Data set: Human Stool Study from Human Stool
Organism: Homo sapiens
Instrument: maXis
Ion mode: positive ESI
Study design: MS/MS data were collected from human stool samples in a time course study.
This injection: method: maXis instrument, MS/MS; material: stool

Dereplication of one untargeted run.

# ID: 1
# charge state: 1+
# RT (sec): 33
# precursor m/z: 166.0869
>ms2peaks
[91.0553,52] C7H7+ benzyl/tropylium
[93.0695,26] C7H9+ (piece *Cc1ccccc1)
[102.0482,37]
[103.0555,906] C8H7+ (CH5NO2 lost)
[104.0590,120]
[105.0607,21]
[107.0499,29] C7H7O+ (C2H5NO lost)
[118.0654,32] C8H8N+ (CH4O2 lost)
[119.0733,28]
[120.0819,1000] C8H10N+ phenylalanine immonium
[121.0848,120]
END
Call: Neutral formula C9H11NO2 ([M+H]+); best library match Phenylalanine, SMILES C(N)(Cc1ccccc1)C(=O)O.

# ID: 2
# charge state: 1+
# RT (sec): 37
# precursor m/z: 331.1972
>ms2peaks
[90.9163,33]
[96.0430,55]
[101.0726,58] C4H9N2O+
[104.9440,38]
[120.0758,52] C3H10N3O2+
[124.1129,70] C8H14N+
[125.1199,32]
[129.0671,196] C5H9N2O2+
[141.0655,167] C6H9N2O2+ (C8H18N2O3 lost)
[141.0992,40]
[143.1181,47] C7H15N2O+ (C7H12N2O4 lost)
[152.1071,267] C9H14NO+ (C5H13N3O4 lost)
[153.1125,43]
[155.0842,62] C12H11+ (C2H16N4O5 lost)
[157.1357,50]
[158.1236,39]
[169.0965,42] C8H13N2O2+ (C6H14N2O3 lost)
[169.1346,144] C9H17N2O+ (C5H10N2O4 lost)
[187.1396,59]
[196.1433,1000] C10H18N3O+ (C4H9NO4 lost)
[197.1285,875] C10H17N2O2+ (C4H10N2O3 lost)
[198.1343,83]
[203.1362,58]
[214.1533,177] C10H20N3O2+ (C4H7NO3 lost)
[214.2039,35]
[219.1182,43]
[224.1385,186] C11H18N3O2+ (C3H9NO3 lost)
[225.1222,88] C11H17N2O3+ (C3H10N2O2 lost)
[242.1509,100] C11H20N3O3+ (C3H7NO2 lost)
[252.0903,40]
[271.1123,35]
[285.1213,43]
[304.1057,34]
[313.1850,164] C14H25N4O4+ (H2O lost)
[314.1873,66]
[329.1931,43]
END
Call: C14H27N4O5+; most likely C14H26N4O5 as [M+H]+. No structure assigned. Estimated probability 0.94.
Ranked candidates for C14H26N4O5 [M+H]+: Gln-Leu-Ala, CC(C)CC(NC(=O)C(N)CCC(N)=O)C(=O)NC(C)C(=O)O: 45% | Gln-Ile-Ala, CCC(C)C(NC(=O)C(N)CCC(N)=O)C(=O)NC(C)C(=O)O: 11% | other: 44%

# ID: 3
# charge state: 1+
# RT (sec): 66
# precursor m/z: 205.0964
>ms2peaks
[48.9350,37]
[59.9235,44]
[67.8932,44]
[89.8639,41]
[91.0549,51] C7H7+ (C4H6N2O2 lost)
[97.0414,37]
[103.0536,50]
[113.9665,40]
[115.0549,313] C9H7+ (C2H6N2O2 lost)
[116.0635,84]
[117.0573,196]
[118.0662,1000] C8H8N+ (piece *c1c[nH]c2ccccc12)
[119.0685,117]
[121.0852,37]
[129.0549,46]
[130.0658,232] C9H8N+ indolylmethyl (quinolinium)
[131.0702,42]
[132.0448,43]
[132.0806,387] C9H10N+ (piece *Cc1c[nH]c2ccccc12)
[140.0501,39]
[142.0645,467] C10H8N+ (CH5NO2 lost)
[142.9425,49]
[143.0733,389]
[144.0807,433] C10H10N+ (CH3NO2 lost)
[145.0008,37]
[145.0829,82]
[146.0603,816] C9H8NO+ (C2H5NO lost)
[147.0641,62]
[148.0410,39]
[158.0790,38]
[159.0932,251] C10H11N2+ tryptophan immonium
[160.0369,58]
[162.0549,80]
[170.0600,209] C11H8NO+ (H2O + NH3 lost)
[171.0625,56]
[188.0710,44] C11H10NO2+ (NH3 lost)
END
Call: C11H12N2O2, seen as [M+H]+. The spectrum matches Tryptophan, NC(Cc1c[nH]c2ccccc12)C(=O)O (MSI level 2). Class: Indoles and derivatives.

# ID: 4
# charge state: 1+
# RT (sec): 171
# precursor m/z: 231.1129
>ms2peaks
[111.8575,23]
[115.0558,75]
[116.0611,39]
[117.0596,22]
[118.0685,88]
[124.9289,23]
[128.0544,27]
[130.0650,243] C9H8N+ (C4H7NO2 lost)
[131.0692,27]
[134.0612,43]
[142.0656,70] C10H8N+ (C3H7NO2 lost)
[143.0736,665]
[144.0773,124]
[146.0604,89] C9H8NO+ (C4H7NO lost)
[146.1013,27]
[147.0636,49]
[151.8681,23]
[152.1451,27]
[154.0643,189] C11H8N+ (C2H7NO2 lost)
[154.0942,22]
[155.0687,78]
[156.0804,126] C11H10N+ (C2H5NO2 lost)
[157.0872,152]
[158.0626,23]
[158.0961,1000] C11H12N+ (C2H3NO2 lost)
[159.0978,216]
[167.0740,102]
[168.0814,348] C12H10N+ (CH5NO2 lost)
[169.0860,150]
[170.0593,85]
[170.0942,33]
[171.0971,32]
[172.0752,60]
[188.0694,104] C11H10NO2+ (C2H5N lost)
[196.0751,54] C13H10NO+ (H2O + NH3 lost)
[214.0859,51] C13H12NO2+ (NH3 lost)
END
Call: Level 3: C13H14N2O2 | [M+H]+ | Tetrahydroharman-3-carboxylic acid or isomer | C1(C(=O)O)Cc2c([nH]c3ccccc23)C(C)N1. Belongs to Alkaloids and derivatives / Harmala alkaloids.

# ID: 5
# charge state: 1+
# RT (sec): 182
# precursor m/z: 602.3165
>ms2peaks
[118.0863,97] C5H12NO2+
[127.0499,151] C5H7N2O2+
[129.0639,137]
[141.0657,139] C6H9N2O2+
[152.1069,104] C9H14NO+
[159.0775,106] C6H11N2O3+
[169.1319,96]
[171.1104,127]
[173.0554,124]
[187.0706,162]
[189.1223,383] C8H17N2O3+
[196.1444,513] C10H18N3O+
[197.1293,977] C10H17N2O2+
[198.0875,189] C8H12N3O3+
[214.1553,1000] C10H20N3O2+
[215.1577,175]
[224.1395,210] C11H18N3O2+
[225.1232,455] C11H17N2O3+
[242.1500,378] C11H20N3O3+
[244.0911,191]
[254.1494,119] C12H20N3O3+
[282.1450,158]
[286.1383,205]
[297.1548,135]
[343.1634,129]
[351.1668,339]
[369.1732,133]
[396.1870,519]
[397.1724,701]
[467.2273,110]
[468.2111,161] C20H30N5O8+ (C5H14N2O2 lost)
[469.2130,101]
[485.2368,190]
[584.3077,383] C25H42N7O9+ (H2O lost)
[585.3069,172]
[602.3152,195] C25H44N7O10+ (precursor)
END
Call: C25H44N7O10+; most likely C25H43N7O10 as [M+H]+. No structure assigned. Estimated probability 0.99.

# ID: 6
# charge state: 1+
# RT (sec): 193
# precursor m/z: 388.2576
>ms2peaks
[133.0874,697] C6H13O3+
[134.0911,44]
[139.0538,46] C11H7+
[161.0659,108]
[177.1135,355] C8H17O4+
[178.1148,33]
[183.0784,218] C13H11O+
[189.0418,24]
[195.1243,30]
[205.0927,1000]
[221.1389,57]
[239.1492,28]
[251.0793,26]
[277.0963,31]
[283.1755,35]
[327.2054,51]
[371.2299,126] C16H35O9+ (NH3 lost)
[372.2348,21]
END
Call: The ion is C16H38NO9+. Class: Organooxygen compounds. Estimated probability 0.99.

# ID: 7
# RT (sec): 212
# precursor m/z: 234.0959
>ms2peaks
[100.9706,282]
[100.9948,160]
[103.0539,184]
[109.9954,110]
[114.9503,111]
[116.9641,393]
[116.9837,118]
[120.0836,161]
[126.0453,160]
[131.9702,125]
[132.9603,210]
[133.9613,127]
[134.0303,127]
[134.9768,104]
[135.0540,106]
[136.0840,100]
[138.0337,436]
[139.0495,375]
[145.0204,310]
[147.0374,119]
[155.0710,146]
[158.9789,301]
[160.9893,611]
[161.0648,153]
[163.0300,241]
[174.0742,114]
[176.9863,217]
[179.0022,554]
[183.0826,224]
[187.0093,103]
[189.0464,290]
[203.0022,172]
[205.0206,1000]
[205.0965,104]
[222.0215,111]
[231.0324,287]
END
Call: Unknown.

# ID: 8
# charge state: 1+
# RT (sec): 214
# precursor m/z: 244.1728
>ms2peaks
[56.0648,22]
[105.0711,35]
[107.0489,67] C7H7O+ (C9H15N lost)
[115.0588,20]
[117.0723,21]
[128.0624,44]
[129.0722,44]
[133.0671,336]
[134.0694,65]
[143.0793,26]
[144.0571,24]
[145.0665,208] C10H9O+ (C6H13N lost)
[146.0739,53]
[147.0790,53] C10H11O+ (C6H11N lost)
[148.0834,29]
[157.0670,677]
[158.0722,59]
[159.0841,119]
[160.0910,38]
[169.0875,26]
[171.0836,39]
[171.1147,33]
[185.0966,29]
[199.1140,1000] C14H15O+ (C2H7N lost)
[200.1183,196]
[201.1299,482] C14H17O+ (C2H5N lost)
[202.1332,56]
[203.1300,22]
[215.1446,59] C15H19O+ (CH3N lost)
[227.1439,48] C16H19O+ (NH3 lost)
[244.1719,586] C16H22NO+ (precursor)
END
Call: The ion is C16H22NO+. Class: Morphinans. Estimated probability 1.00.

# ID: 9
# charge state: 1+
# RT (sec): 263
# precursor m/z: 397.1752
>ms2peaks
[117.0699,67] C9H9+
[118.0659,214] C8H8N+
[119.0690,21]
[130.0645,43] C9H8N+
[131.0736,72]
[132.0797,23]
[144.0804,99] C10H10N+
[146.0958,54] C10H12N+
[164.0699,201] C9H10NO2+
[172.0749,25] C11H10NO+
[188.0697,26]
[190.0857,1000] C11H12NO2+
[191.0885,108]
[235.1075,32] C12H15N2O3+ (piece *NC1CCc2ccccc2N(CC(=O)O)C1=O)
[351.1694,913] C21H23N2O3+ (CH2O2 lost)
[352.1721,194]
[353.1759,38]
[397.1751,75] C22H25N2O5+ (precursor)
END
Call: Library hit: Benazeprilat; C22H24N2O5; [M+H]+; O=C(O)CN1C(=O)C(NC(CCc2ccccc2)C(=O)O)CCc2ccccc21. A positional isomer or stereoisomer could give the same spectrum. Class: Organic acids and derivatives / Carboxylic acids and derivatives.
